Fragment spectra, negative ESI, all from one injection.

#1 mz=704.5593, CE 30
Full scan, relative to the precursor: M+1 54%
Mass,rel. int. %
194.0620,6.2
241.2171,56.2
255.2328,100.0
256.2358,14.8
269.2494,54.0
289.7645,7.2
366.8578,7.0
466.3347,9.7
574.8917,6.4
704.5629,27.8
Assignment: Ion C39H79NO7P-, likely [M-H]- of C39H80NO7P; structure open. Likely class: Glycerophospholipids. It comes off at 994 s.
Peak assignments: 241.2171 = C15H29O2-; 255.2328 = C16H31O2-; 269.2494 = C17H33O2-; 704.5629 = C39H79NO7P- precursor

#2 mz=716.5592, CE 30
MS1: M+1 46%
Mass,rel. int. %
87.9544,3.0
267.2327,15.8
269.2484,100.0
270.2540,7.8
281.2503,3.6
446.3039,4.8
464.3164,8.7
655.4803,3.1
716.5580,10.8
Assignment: Ion C40H79NO7P-, likely [M-H]- of C40H80NO7P; structure open. Likely class: Glycerophospholipids. It comes off at 1022 s.
Peak assignments: 267.2327 = C17H31O2-; 269.2484 = C17H33O2-; 446.3039 = C23H45NO5P-; 716.5580 = C40H79NO7P- precursor

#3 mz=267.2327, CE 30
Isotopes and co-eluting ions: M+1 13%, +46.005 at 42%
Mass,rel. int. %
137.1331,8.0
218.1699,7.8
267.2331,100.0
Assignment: Ion formula C17H31O2-; adduct and structure open. Possibly formed in the source. It comes off at 1030 s.
Peak assignments: 137.1331 = C10H17-; 267.2331 = C17H31O2- precursor

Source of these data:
Sample origin: Caenorhabditis elegans
Mass spectrometer: Thermo Orbitrap ID-X Tribrid
Method: negative mode lipidomics, C18
Genotype: osm-8(dr170) mutant
Medium: NGM plates with OP50, 51 mM NaCl
Material: whole worms (day 1 adults)
Time: day 1 adult
Sample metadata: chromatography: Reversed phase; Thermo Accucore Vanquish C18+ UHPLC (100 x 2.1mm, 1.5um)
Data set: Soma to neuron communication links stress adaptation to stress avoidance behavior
